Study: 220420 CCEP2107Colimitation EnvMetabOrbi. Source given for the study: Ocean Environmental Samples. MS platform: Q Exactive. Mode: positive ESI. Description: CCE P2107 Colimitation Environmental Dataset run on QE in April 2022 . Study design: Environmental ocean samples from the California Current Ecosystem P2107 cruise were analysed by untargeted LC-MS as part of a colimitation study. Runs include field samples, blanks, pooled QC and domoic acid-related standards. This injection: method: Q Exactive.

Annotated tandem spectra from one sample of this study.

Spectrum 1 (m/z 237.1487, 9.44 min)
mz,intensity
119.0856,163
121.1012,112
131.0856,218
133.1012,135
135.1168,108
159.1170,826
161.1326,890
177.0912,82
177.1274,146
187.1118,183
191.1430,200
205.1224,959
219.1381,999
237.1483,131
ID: Ion C14H21O3+, likely [M+H]+ of C14H20O3; structure open. (p = 0.90).
Peaks:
  237.1483 C14H21O3+ (precursor)
  219.1381 C14H19O2+
  205.1224 C13H17O2+
  191.1430 C13H19O+
  187.1118 C13H15O+
  177.1274 C12H17O+
  177.0912 C11H13O2+
  161.1326 C12H17+
  159.1170 C12H15+
  135.1168 C10H15+
  133.1012 C10H13+
  131.0856 C10H11+
  121.1012 C9H13+
  119.0856 C9H11+

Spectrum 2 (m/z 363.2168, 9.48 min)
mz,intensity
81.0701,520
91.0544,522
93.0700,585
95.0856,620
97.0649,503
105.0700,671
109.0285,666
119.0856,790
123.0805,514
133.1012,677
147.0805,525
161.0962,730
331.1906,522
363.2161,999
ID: Ion formula C21H31O5+; adduct and structure open. (p = 1.00).
Peaks:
  363.2161 C21H31O5+ (precursor)
  331.1906 C20H27O4+
  161.0962 C11H13O+
  147.0805 C10H11O+
  133.1012 C10H13+
  123.0805 C8H11O+
  119.0856 C9H11+
  109.0285 C6H5O2+
  105.0700 C8H9+
  97.0649 C6H9O+
  95.0856 C7H11+
  93.0700 C7H9+
  91.0544 C7H7+
  81.0701 C6H9+

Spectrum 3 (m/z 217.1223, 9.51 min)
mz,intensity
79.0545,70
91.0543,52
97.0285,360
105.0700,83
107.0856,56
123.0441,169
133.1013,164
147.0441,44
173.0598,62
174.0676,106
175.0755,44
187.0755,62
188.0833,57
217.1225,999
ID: Ion formula C14H17O2+; adduct and structure open. (p = 1.00).
Peaks:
  217.1225 C14H17O2+ (precursor)
  188.0833 C12H12O2+•
  187.0755 C12H11O2+
  175.0755 C11H11O2+
  174.0676 C11H10O2+•
  173.0598 C11H9O2+
  147.0441 C9H7O2+
  133.1013 C10H13+
  123.0441 C7H7O2+
  107.0856 C8H11+
  105.0700 C8H9+
  97.0285 C5H5O2+
  91.0543 C7H7+
  79.0545 C6H7+

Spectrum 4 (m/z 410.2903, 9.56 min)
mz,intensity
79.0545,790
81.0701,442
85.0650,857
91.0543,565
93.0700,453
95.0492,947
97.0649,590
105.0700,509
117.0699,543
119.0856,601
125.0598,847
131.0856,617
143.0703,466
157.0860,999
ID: Ion formula C23H40NO5+; adduct and structure open. (p = 1.00).
Peaks:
  157.0860 C8H13O3+
  143.0703 C7H11O3+
  131.0856 C10H11+
  125.0598 C7H9O2+
  119.0856 C9H11+
  117.0699 C9H9+
  105.0700 C8H9+
  97.0649 C6H9O+
  95.0492 C6H7O+
  93.0700 C7H9+
  91.0543 C7H7+
  85.0650 C5H9O+
  81.0701 C6H9+
  79.0545 C6H7+

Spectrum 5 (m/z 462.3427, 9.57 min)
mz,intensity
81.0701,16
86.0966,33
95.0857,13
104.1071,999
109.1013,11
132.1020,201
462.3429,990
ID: Ion formula C24H48NO7+; adduct and structure open. (p = 0.90).
Peaks:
  462.3429 C24H48NO7+ (precursor)
  132.1020 C6H14NO2+
  104.1071 C5H14NO+

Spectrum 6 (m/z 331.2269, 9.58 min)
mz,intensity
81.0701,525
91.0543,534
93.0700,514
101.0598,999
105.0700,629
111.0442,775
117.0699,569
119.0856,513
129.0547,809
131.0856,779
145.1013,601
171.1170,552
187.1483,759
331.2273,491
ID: Ion formula C21H31O3+; adduct and structure open. (p = 1.00).
Peaks:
  331.2273 C21H31O3+ (precursor)
  187.1483 C14H19+
  171.1170 C13H15+
  145.1013 C11H13+
  131.0856 C10H11+
  129.0547 C6H9O3+
  119.0856 C9H11+
  117.0699 C9H9+
  111.0442 C6H7O2+
  105.0700 C8H9+
  101.0598 C5H9O2+
  93.0700 C7H9+
  91.0543 C7H7+
  81.0701 C6H9+

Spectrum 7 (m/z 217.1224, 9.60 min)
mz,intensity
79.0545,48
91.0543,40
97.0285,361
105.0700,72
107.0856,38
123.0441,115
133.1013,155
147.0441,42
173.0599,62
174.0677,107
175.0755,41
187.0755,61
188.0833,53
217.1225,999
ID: Ion formula C14H17O2+; adduct and structure open. (p = 1.00).
Peaks:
  217.1225 C14H17O2+ (precursor)
  188.0833 C12H12O2+•
  187.0755 C12H11O2+
  175.0755 C11H11O2+
  174.0677 C11H10O2+•
  173.0599 C11H9O2+
  147.0441 C9H7O2+
  133.1013 C10H13+
  123.0441 C7H7O2+
  107.0856 C8H11+
  105.0700 C8H9+
  97.0285 C5H5O2+
  91.0543 C7H7+
  79.0545 C6H7+

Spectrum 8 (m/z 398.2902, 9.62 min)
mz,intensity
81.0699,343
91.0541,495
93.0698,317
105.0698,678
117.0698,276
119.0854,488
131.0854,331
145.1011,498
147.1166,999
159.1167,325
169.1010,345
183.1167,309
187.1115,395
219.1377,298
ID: Ion formula C22H40NO5+; adduct and structure open. (p = 1.00).
Peaks:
  187.1115 C13H15O+
  183.1167 C14H15+
  169.1010 C13H13+
  159.1167 C12H15+
  147.1166 C11H15+
  145.1011 C11H13+
  131.0854 C10H11+
  119.0854 C9H11+
  117.0698 C9H9+
  105.0698 C8H9+
  93.0698 C7H9+
  91.0541 C7H7+
  81.0699 C6H9+

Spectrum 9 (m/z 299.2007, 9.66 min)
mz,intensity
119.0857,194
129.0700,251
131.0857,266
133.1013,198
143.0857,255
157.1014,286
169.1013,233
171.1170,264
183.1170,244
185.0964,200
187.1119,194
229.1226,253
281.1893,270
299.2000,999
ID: Ion formula C20H27O2+; adduct and structure open. (p = 1.00).
Peaks:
  299.2000 C20H27O2+ (precursor)
  281.1893 C20H25O+
  229.1226 C15H17O2+
  187.1119 C13H15O+
  185.0964 C13H13O+
  183.1170 C14H15+
  171.1170 C13H15+
  169.1013 C13H13+
  157.1014 C12H13+
  143.0857 C11H11+
  133.1013 C10H13+
  131.0857 C10H11+
  129.0700 C10H9+
  119.0857 C9H11+

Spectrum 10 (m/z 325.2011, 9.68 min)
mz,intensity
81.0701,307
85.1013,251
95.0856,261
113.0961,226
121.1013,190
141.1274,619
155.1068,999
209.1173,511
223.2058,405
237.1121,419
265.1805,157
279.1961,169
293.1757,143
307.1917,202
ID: Ion formula C18H29O5+; adduct and structure open. (p = 0.94).
Peaks:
  307.1917 C18H27O4+
  293.1757 C17H25O4+
  279.1961 C17H27O3+
  265.1805 C16H25O3+
  237.1121 C13H17O4+
  223.2058 C15H27O+
  209.1173 C12H17O3+
  155.1068 C9H15O2+
  141.1274 C9H17O+
  121.1013 C9H13+
  113.0961 C7H13O+
  95.0856 C7H11+
  85.1013 C6H13+
  81.0701 C6H9+

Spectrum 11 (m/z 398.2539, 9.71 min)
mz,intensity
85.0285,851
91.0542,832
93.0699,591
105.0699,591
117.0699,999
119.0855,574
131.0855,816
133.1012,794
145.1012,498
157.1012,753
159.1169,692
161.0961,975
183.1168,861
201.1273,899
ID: Ion formula C21H36NO6+; adduct and structure open. (p = 0.98).
Peaks:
  201.1273 C14H17O+
  183.1168 C14H15+
  161.0961 C11H13O+
  159.1169 C12H15+
  157.1012 C12H13+
  145.1012 C11H13+
  133.1012 C10H13+
  131.0855 C10H11+
  119.0855 C9H11+
  117.0699 C9H9+
  105.0699 C8H9+
  93.0699 C7H9+
  91.0542 C7H7+
  85.0285 C4H5O2+

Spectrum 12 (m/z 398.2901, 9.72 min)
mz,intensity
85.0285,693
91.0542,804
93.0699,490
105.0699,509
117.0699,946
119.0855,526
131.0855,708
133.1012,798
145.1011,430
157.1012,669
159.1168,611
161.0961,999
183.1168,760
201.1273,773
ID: Ion formula C22H40NO5+; adduct and structure open. (p = 1.00).
Peaks:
  201.1273 C14H17O+
  183.1168 C14H15+
  161.0961 C11H13O+
  159.1168 C12H15+
  157.1012 C12H13+
  145.1011 C11H13+
  133.1012 C10H13+
  131.0855 C10H11+
  119.0855 C9H11+
  117.0699 C9H9+
  105.0699 C8H9+
  93.0699 C7H9+
  91.0542 C7H7+
  85.0285 C4H5O2+

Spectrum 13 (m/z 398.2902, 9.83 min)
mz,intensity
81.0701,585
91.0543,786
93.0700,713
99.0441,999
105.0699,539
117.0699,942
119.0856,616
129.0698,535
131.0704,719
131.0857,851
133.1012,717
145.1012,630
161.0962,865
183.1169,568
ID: Ion formula C22H40NO5+; adduct and structure open. (p = 1.00).
Peaks:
  183.1169 C14H15+
  161.0962 C11H13O+
  145.1012 C11H13+
  133.1012 C10H13+
  131.0857 C10H11+
  131.0704 C6H11O3+
  129.0698 C10H9+
  119.0856 C9H11+
  117.0699 C9H9+
  105.0699 C8H9+
  99.0441 C5H7O2+
  93.0700 C7H9+
  91.0543 C7H7+
  81.0701 C6H9+

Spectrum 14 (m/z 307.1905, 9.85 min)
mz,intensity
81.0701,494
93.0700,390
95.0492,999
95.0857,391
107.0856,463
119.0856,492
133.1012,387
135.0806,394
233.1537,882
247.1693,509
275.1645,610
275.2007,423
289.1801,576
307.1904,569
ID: Ion formula C18H27O4+; adduct and structure open. (p = 1.00).
Peaks:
  307.1904 C18H27O4+ (precursor)
  289.1801 C18H25O3+
  275.1645 C17H23O3+
  247.1693 C16H23O2+
  233.1537 C15H21O2+
  135.0806 C9H11O+
  133.1012 C10H13+
  119.0856 C9H11+
  107.0856 C8H11+
  95.0857 C7H11+
  95.0492 C6H7O+
  93.0700 C7H9+
  81.0701 C6H9+

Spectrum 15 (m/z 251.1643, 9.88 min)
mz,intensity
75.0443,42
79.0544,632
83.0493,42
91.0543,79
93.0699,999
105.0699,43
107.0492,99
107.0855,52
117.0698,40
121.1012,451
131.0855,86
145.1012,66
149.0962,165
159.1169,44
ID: Ion formula C15H23O3+; adduct and structure open. (p = 1.00).
Peaks:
  159.1169 C12H15+
  149.0962 C10H13O+
  145.1012 C11H13+
  131.0855 C10H11+
  121.1012 C9H13+
  117.0698 C9H9+
  107.0855 C8H11+
  107.0492 C7H7O+
  105.0699 C8H9+
  93.0699 C7H9+
  91.0543 C7H7+
  83.0493 C5H7O+
  79.0544 C6H7+
  75.0443 C3H7O2+

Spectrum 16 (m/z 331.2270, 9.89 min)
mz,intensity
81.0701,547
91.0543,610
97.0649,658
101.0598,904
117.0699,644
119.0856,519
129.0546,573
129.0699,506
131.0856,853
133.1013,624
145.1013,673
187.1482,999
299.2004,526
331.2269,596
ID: Ion formula C21H31O3+; adduct and structure open. (p = 1.00).
Peaks:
  331.2269 C21H31O3+ (precursor)
  299.2004 C20H27O2+
  187.1482 C14H19+
  145.1013 C11H13+
  133.1013 C10H13+
  131.0856 C10H11+
  129.0699 C10H9+
  129.0546 C6H9O3+
  119.0856 C9H11+
  117.0699 C9H9+
  101.0598 C5H9O2+
  97.0649 C6H9O+
  91.0543 C7H7+
  81.0701 C6H9+

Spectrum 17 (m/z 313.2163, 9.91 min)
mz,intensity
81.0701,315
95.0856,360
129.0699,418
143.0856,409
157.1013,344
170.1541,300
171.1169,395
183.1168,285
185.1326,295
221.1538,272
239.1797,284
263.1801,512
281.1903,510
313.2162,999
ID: Ion formula C21H29O2+; adduct and structure open. (p = 1.00).
Peaks:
  313.2162 C21H29O2+ (precursor)
  281.1903 C20H25O+
  263.1801 C20H23+
  239.1797 C18H23+
  221.1538 C14H21O2+
  185.1326 C14H17+
  183.1168 C14H15+
  171.1169 C13H15+
  157.1013 C12H13+
  143.0856 C11H11+
  129.0699 C10H9+
  95.0856 C7H11+
  81.0701 C6H9+

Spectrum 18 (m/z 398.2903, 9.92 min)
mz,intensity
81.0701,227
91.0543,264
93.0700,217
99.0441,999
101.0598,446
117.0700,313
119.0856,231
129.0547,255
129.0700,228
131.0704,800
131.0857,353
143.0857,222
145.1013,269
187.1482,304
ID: Ion C22H40NO5+, likely [M+NH4]+ of C22H36O5; structure open. (p = 0.98).
Peaks:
  187.1482 C14H19+
  145.1013 C11H13+
  143.0857 C11H11+
  131.0857 C10H11+
  131.0704 C6H11O3+
  129.0700 C10H9+
  129.0547 C6H9O3+
  119.0856 C9H11+
  117.0700 C9H9+
  101.0598 C5H9O2+
  99.0441 C5H7O2+
  93.0700 C7H9+
  91.0543 C7H7+
  81.0701 C6H9+

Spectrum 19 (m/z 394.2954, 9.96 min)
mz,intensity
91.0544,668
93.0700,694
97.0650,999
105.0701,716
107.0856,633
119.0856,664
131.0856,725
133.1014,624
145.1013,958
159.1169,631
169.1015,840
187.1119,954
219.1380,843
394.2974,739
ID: Ion formula C23H40NO4+; adduct and structure open. (p = 0.91).
Peaks:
  394.2974 C23H40NO4+ (precursor)
  219.1380 C14H19O2+
  187.1119 C13H15O+
  169.1015 C13H13+
  159.1169 C12H15+
  145.1013 C11H13+
  133.1014 C10H13+
  131.0856 C10H11+
  119.0856 C9H11+
  107.0856 C8H11+
  105.0701 C8H9+
  97.0650 C6H9O+
  93.0700 C7H9+
  91.0544 C7H7+

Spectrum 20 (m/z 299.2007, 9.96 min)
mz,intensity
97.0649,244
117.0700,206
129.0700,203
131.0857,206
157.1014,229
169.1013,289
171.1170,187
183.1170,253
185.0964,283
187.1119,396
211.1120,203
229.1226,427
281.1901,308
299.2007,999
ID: Ion formula C20H27O2+; adduct and structure open. (p = 1.00).
Peaks:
  299.2007 C20H27O2+ (precursor)
  281.1901 C20H25O+
  229.1226 C15H17O2+
  211.1120 C15H15O+
  187.1119 C13H15O+
  185.0964 C13H13O+
  183.1170 C14H15+
  171.1170 C13H15+
  169.1013 C13H13+
  157.1014 C12H13+
  131.0857 C10H11+
  129.0700 C10H9+
  117.0700 C9H9+
  97.0649 C6H9O+
